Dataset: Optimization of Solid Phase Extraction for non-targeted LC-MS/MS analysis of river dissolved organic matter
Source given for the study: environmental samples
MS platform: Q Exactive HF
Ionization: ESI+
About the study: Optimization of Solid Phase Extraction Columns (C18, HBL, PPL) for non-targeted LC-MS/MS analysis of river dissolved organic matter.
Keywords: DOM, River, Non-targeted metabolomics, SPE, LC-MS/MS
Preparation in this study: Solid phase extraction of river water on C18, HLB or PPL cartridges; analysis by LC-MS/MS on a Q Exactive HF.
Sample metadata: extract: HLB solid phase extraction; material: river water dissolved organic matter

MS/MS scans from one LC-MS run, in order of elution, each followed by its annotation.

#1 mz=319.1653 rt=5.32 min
81.0704 (5, C6H9+), 107.0858 (6, C8H11+), 124.0760 (7, C7H10NO+), 134.0598 (5, C8H8NO+), 148.0758 (100, C9H10NO+), 166.0863 (78, C9H12NO2+), 176.0708 (7, C10H10NO2+), 194.0813 (62, C10H12NO3+), 218.0651 (5), 255.1386 (4), 273.1572 (13), 301.1470 (5)
-> Ion C17H23N2O4+, likely [M+H]+ of C17H22N2O4; structure open.

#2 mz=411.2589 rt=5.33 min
59.0498 (36, C3H7O+), 74.0970 (5), 103.0393 (100, C4H7O3+), 117.0551 (14, C5H9O3+)
-> The ion is C19H39O9+. This ion alone may not settle the call.

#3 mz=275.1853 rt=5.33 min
55.0550 (4, C4H7+), 89.0602 (100, C4H9O2+), 97.1016 (5, C7H13+), 99.0444 (10, C5H7O2+), 125.0963 (7, C8H13O+), 133.0860 (36, C6H13O3+), 169.1223 (19, C10H17O2+)
-> The ion is C14H27O5+.
Chance of each structure for C14H28O6 [M+H-H2O]+: O=C(CCCCCCCO)OCCOCCOCCO (in silico) (9%); CCCCCC(O)CC(=O)OCCOCCOCCO (in silico) (4%); not listed (87%)

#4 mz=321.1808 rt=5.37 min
55.0549 (12, C4H7+), 83.0861 (36, C6H11+), 108.0811 (78, C7H10N+), 126.0915 (53, C7H12NO+), 134.0964 (5, C9H12N+), 136.0757 (31, C8H10NO+), 150.0914 (90, C9H12NO+), 168.1019 (100, C9H14NO2+), 178.0862 (55, C10H12NO2+), 196.0969 (22, C10H14NO3+), 233.1649 (10, C14H21N2O+), 261.1597 (6, C15H21N2O2+), 275.1755 (23, C16H23N2O2+), 293.0367 (5), 303.1692 (11)
-> Ion C17H25N2O4+, likely [M+H]+ of C17H24N2O4; structure open.

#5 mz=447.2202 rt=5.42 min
74.0971 (7), 317.1932 (16, C14H30NaO6+), 375.1991 (100, C16H32NaO8+), 389.2143 (5, C17H34NaO8+), 403.1765 (6), 447.2182 (60, C19H36NaO10+ (precursor))
-> Ion C19H36NaO10+, likely [M+Na]+ of C19H36O10; structure open. Class: Carboxylic acids and derivatives.
Chance of each structure for C19H36O10 [M+Na]+: C=COCCOCCOCCOCCOCCOCCOCCOCCC(=O)O (28%); not listed (72%)

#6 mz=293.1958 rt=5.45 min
59.0498 (23, C3H7O+), 69.0705 (100, C5H9+), 81.0703 (13, C6H9+), 97.0653 (12, C6H9O+), 98.0606 (53), 105.0698 (12, C8H9+), 107.0855 (13, C8H11+), 109.0650 (14, C7H9O+), 115.0757 (38, C6H11O2+), 121.1012 (14, C9H13+), 131.0856 (12, C10H11+), 137.0597 (25, C8H9O2+), 141.0909 (20, C8H13O2+), 159.1012 (23, C8H15O3+), 159.1167 (15, C12H15+), 177.0901 (15), 187.1106 (12), 205.1223 (22, C13H17O2+), 217.0341 (23), 217.0606 (14), 229.1219 (14), 233.1162 (21)
-> The ion is C14H29O6+.

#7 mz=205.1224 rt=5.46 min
55.0550 (5, C4H7+), 91.0545 (9, C7H7+), 105.0703 (7, C8H9+), 107.0495 (48, C7H7O+), 117.0701 (28, C9H9+), 119.0857 (16, C9H11+), 131.0855 (11, C10H11+), 135.0809 (4, C9H11O+), 145.1012 (6, C11H13+), 159.1168 (67, C12H15+), 163.0753 (100, C10H11O2+), 177.0907 (9, C11H13O2+), 205.1219 (16, C13H17O2+ (precursor))
-> The ion is C13H17O2+. Class: Phenylpropanoic acids.

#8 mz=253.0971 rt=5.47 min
180.0808 (38, C13H10N+), 182.0965 (12, C13H12N+), 208.0757 (100, C14H10NO+), 210.0913 (29, C14H12NO+), 236.0705 (77, C15H10NO2+), 253.0972 (9, C15H13N2O2+ (precursor))
-> Ion C15H13N2O2+, likely [M+H]+ of C15H12N2O2; structure open. Class: Benzazepines.

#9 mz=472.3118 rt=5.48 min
59.0498 (17, C3H7O+), 74.0970 (5), 87.0444 (5, C4H7O2+), 89.0601 (8, C4H9O2+), 103.0393 (100, C4H7O3+), 117.0547 (4, C5H9O3+), 119.0704 (6, C5H11O3+), 147.0652 (20, C6H11O4+)
-> Ion C21H46NO10+, likely [M+NH4]+ of C21H42O10; structure open. Class: Carboxylic acids and derivatives.

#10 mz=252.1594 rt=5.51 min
150.0913 (7, C9H12NO+), 206.1539 (100, C13H20NO+), 234.1489 (12, C14H20NO2+), 252.1597 (18, C14H22NO3+ (precursor))
-> Ion C14H22NO3+, likely [M+H]+ of C14H21NO3; structure open.
Chance of each structure for C14H21NO3 [M+H]+: 2-(4-methoxyanilino)heptanoic acid, CCCCCC(Nc1ccc(OC)cc1)C(=O)O (15%); 2-(4-methoxyanilino)-3-methylhexanoic acid, CCCC(C)C(Nc1ccc(OC)cc1)C(=O)O (3%); not listed (82%)

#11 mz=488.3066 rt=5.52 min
55.0549 (7, C4H7+), 57.0704 (11, C4H9+), 73.0291 (15, C3H5O2+), 74.0970 (19), 83.0860 (6, C6H11+), 87.0444 (12, C4H7O2+), 89.0602 (58, C4H9O2+), 99.0442 (11, C5H7O2+), 101.0964 (18, C6H13O+), 103.0390 (7, C4H7O3+), 109.0650 (6, C7H9O+), 115.0393 (100, C5H7O3+), 133.0856 (13, C6H13O3+), 145.1216 (11, C8H17O2+), 189.1476 (4), 195.1226 (10, C8H19O5+), 217.9055 (12), 217.9311 (5), 247.1179 (34, C11H19O6+), 251.1861 (6, C12H27O5+), 303.3367 (5), 345.1445 (32)
-> Ion C21H46NO11+, likely [M+NH4]+ of C21H42O11; structure open.

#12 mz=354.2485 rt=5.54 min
59.0499 (6, C3H7O+), 69.0704 (8, C5H9+), 74.0970 (28), 81.0703 (6, C6H9+), 87.0445 (5, C4H7O2+), 89.0602 (100, C4H9O2+), 97.1017 (6, C7H13+), 99.0447 (5, C5H7O2+), 101.0595 (6, C5H9O2+), 113.0598 (6, C6H9O2+), 125.0961 (6, C8H13O+), 133.0860 (30, C6H13O3+), 136.0617 (42), 138.0551 (7), 155.1064 (19, C9H15O2+), 159.1157 (7), 169.1217 (22, C10H17O2+), 170.0269 (6), 177.1123 (19, C8H17O4+), 273.1494 (7), 303.3203 (9), 319.2096 (5)
-> The ion is C16H36NO7+.

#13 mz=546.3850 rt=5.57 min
59.0498 (20, C3H7O+), 74.0970 (9), 87.0446 (10, C4H7O2+), 89.0602 (100, C4H9O2+), 103.0392 (9, C4H7O3+), 133.0861 (70, C6H13O3+), 177.1119 (4, C8H17O4+), 303.3323 (4)
-> Ion C25H56NO11+, likely [M+NH4]+ of C25H52O11; structure open. Class: Organooxygen compounds.
Chance of each structure for C25H52O11 [M+NH4]+: CC(CO)OCC(C)OCC(C)OCC(C)OCC(C)OCCOCCOCCOCCOCCO (in silico) (11%); CC(O)COC(C)COC(C)COC(C)COC(C)COCCOCCOCCOCCOCCO (in silico) (5%); not listed (84%)

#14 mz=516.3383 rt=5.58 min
59.0498 (33, C3H7O+), 73.0290 (5, C3H5O2+), 74.0970 (11), 87.0445 (11, C4H7O2+), 89.0600 (8, C4H9O2+), 99.0444 (9, C5H7O2+), 103.0393 (100, C4H7O3+), 117.0910 (7, C6H13O2+), 141.0910 (13, C8H13O2+), 163.0964 (7, C7H15O4+)
-> Ion C23H50NO11+, likely [M+NH4]+ of C23H46O11; structure open. Class: Carboxylic acids and derivatives.
Chance of each structure for C23H46O11 [M+NH4]+: COCCOCCOCCOCCOCCOCCOCCOCCOCC(=O)OC(C)(C)C (48%); CCC(C)COCCOCCOCCOCCOCCOCCOCCOCCOCC(=O)O (3%); CCCCCOCCOCCOCCOCCOCCOCCOCCOCCOCC(=O)O (3%); not listed (46%)

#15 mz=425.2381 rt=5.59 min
59.0498 (100, C3H7O+), 73.0290 (10, C3H5O2+), 74.0970 (6), 117.0549 (64, C5H9O3+), 219.1312 (5)
-> The ion is C19H37O10+. This ion alone may not settle the call.

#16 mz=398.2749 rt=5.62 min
59.0498 (100, C3H7O+), 74.0970 (6), 103.0758 (16, C5H11O2+), 117.0550 (5, C5H9O3+), 117.0911 (5, C6H13O2+), 131.0704 (67, C6H11O3+)
-> Ion C18H40NO8+, likely [M+NH4]+ of C18H36O8; structure open. Class: Organooxygen compounds.
Chance of each structure for C18H36O8 [M+NH4]+: CC(O)COC(C)COC(C)COC(C)COC(C)COC(C)C(=O)O (in silico) (20%); CC(O)COC(C)COC(C)COC(C)C(=O)OC(C)COC(C)CO (3%); not listed (77%)

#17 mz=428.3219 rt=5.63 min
57.0342 (4, C3H5O+), 59.0498 (100, C3H7O+), 103.0757 (37, C5H11O2+), 117.0912 (12, C6H13O2+), 161.1173 (7, C8H17O3+)
-> Ion C20H46NO8+, likely [M+NH4]+ of C20H42O8; structure open. Class: Organooxygen compounds.
Chance of each structure for C20H42O8 [M+NH4]+: CC(O)COC(C)COC(C)COC(C)COC(C)COC(C)COCCO (in silico) (13%); CC(CO)OCC(C)OCC(C)OCC(C)OCC(C)OCC(C)OCCO (in silico) (4%); not listed (83%)

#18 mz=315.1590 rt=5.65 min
81.0703 (34, C6H9+), 93.0704 (64, C7H9+), 107.0858 (37, C8H11+), 119.0858 (42, C9H11+), 121.0648 (57, C8H9O+), 131.0858 (34, C10H11+), 145.1015 (47, C11H13+), 147.0807 (53, C10H11O+), 157.1022 (34, C12H13+), 161.0968 (40, C11H13O+), 173.0963 (37, C12H13O+), 185.0957 (40, C13H13O+), 199.1114 (55, C14H15O+), 227.1059 (34), 227.1437 (36, C16H19O+), 241.1221 (44, C16H17O2+), 251.1437 (37, C18H19O+), 255.1382 (36, C17H19O2+), 269.1536 (100, C18H21O2+), 269.1877 (31), 279.1378 (50, C19H19O2+), 297.1488 (91, C19H21O3+)
-> The ion is C19H23O4+.

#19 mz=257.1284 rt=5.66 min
143.0855 (7, C11H11+), 155.0856 (6, C12H11+), 169.1014 (8, C13H13+), 183.1166 (7, C14H15+), 184.1124 (11, C13H14N+), 197.0831 (10), 197.1326 (7), 200.0939 (15, C12H12N2O+•), 201.1400 (18), 211.1126 (14), 211.1487 (10), 212.1071 (28, C14H14NO+), 213.0659 (11, C12H9N2O2+), 214.1083 (7), 227.0813 (7, C13H11N2O2+), 228.0887 (33), 229.0971 (30, C13H13N2O2+), 229.1336 (100, C14H17N2O+), 239.1129 (8), 241.0968 (11, C14H13N2O2+), 242.1048 (52, C14H14N2O2+•), 257.1275 (93, C15H17N2O2+ (precursor))
-> The ion is C15H17N2O2+.

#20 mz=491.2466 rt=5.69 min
62.9887 (3), 74.0968 (6), 83.0498 (3, C5H7O+), 95.0493 (4, C6H7O+), 96.9605 (3), 109.0649 (4, C7H9O+), 119.0862 (3, C9H11+), 121.0650 (3, C8H9O+), 135.0803 (5, C9H11O+), 147.0801 (4, C10H11O+), 151.0744 (3), 173.0968 (3, C12H13O+), 251.8001 (3), 305.1012 (3), 375.2357 (5, C17H36NaO7+), 415.2405 (3), 419.2202 (3), 426.7003 (3), 433.2408 (36, C19H38NaO9+), 491.2451 (100, C21H40NaO11+ (precursor))
-> Ion C21H40NaO11+, likely [M+Na]+ of C21H40O11; structure open. Class: Carboxylic acids and derivatives. This ion alone may not settle the call.

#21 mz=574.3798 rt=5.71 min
59.0498 (18, C3H7O+), 73.0289 (15, C3H5O2+), 74.0969 (13), 85.0651 (14, C5H9O+), 87.0445 (72, C4H7O2+), 89.0602 (100, C4H9O2+), 101.0596 (6, C5H9O2+), 103.0389 (8, C4H7O3+), 113.0602 (25, C6H9O2+), 117.0542 (5, C5H9O3+), 123.0797 (4, C8H11O+), 127.0755 (17, C7H11O2+), 129.0908 (7, C7H13O2+), 131.0701 (13, C6H11O3+), 133.0858 (53, C6H13O3+), 177.1117 (9, C8H17O4+), 303.3184 (4), 347.2069 (10)
-> Ion C26H56NO12+, likely [M+NH4]+ of C26H52O12; structure open.

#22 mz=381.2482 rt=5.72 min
59.0498 (100, C3H7O+), 103.0757 (14, C5H11O2+), 131.0703 (35, C6H11O3+)
-> Ion C18H37O8+, likely [M+H]+ of C18H36O8; structure open. Class: Organooxygen compounds.
Chance of each structure for C18H36O8 [M+H]+: CC(O)COC(C)COC(C)COC(C)COC(C)COC(C)C(=O)O (in silico) (18%); CC(O)COC(C)COC(C)COC(C)C(=O)OC(C)COC(C)CO (5%); CC(O)COC(C)COC(C)COC(C)COC(C)COCCC(=O)O (3%); not listed (74%)

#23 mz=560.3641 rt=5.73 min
59.0499 (24, C3H7O+), 74.0968 (9), 87.0443 (10, C4H7O2+), 89.0602 (27, C4H9O2+), 103.0393 (100, C4H7O3+), 103.0753 (5, C5H11O2+), 121.0859 (4, C5H13O3+), 131.0703 (6, C6H11O3+), 133.0856 (14, C6H13O3+), 147.0649 (6, C6H11O4+), 155.1061 (6, C9H15O2+), 207.1226 (4, C9H19O5+), 219.1178 (10, C17H15+), 235.1175 (4, C10H19O6+), 303.3289 (4)
-> Ion C25H54NO12+, likely [M+NH4]+ of C25H50O12; structure open. Class: Carboxylic acids and derivatives.
Chance of each structure for C25H50O12 [M+NH4]+: COCCOCCOCCOCCOCCOCCOCCOCCOCCOCC(=O)OC(C)(C)C (50%); not listed (50%)

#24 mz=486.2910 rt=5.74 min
59.0498 (99, C3H7O+), 73.0290 (23, C3H5O2+), 74.0970 (20), 89.0600 (12, C4H9O2+), 99.0449 (15, C5H7O2+), 103.0394 (21, C4H7O3+), 113.0595 (8, C6H9O2+), 117.0549 (100, C5H9O3+), 131.0700 (9, C6H11O3+), 161.0811 (12, C7H13O4+), 169.1222 (4, C10H17O2+)
-> The ion is C21H44NO11+. Class: Carboxylic acids and derivatives.

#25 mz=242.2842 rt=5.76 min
57.0703 (2, C4H9+ (*CCCC)), 81.0702 (2), 95.0856 (2), 100.1125 (2, C6H14N+), 121.1016 (1), 123.0800 (1), 130.1588 (2, C8H20N+), 142.1591 (23, C9H20N+), 161.1327 (4), 179.1427 (2), 184.2065 (4, C12H26N+), 186.2216 (11, C12H28N+), 189.1269 (1), 225.0601 (1), 242.2841 (100, C16H36N+ (precursor))
-> Tetrabutylammonium, CCCC[N+](CCCC)(CCCC)CCCC; C16H36N, [M]+. No standard was run. Class: Organonitrogen compounds.
Chance of each structure for C16H36N [M]+: Tetrabutylammonium, CCCC[N+](CCCC)(CCCC)CCCC (91%); not listed (9%)
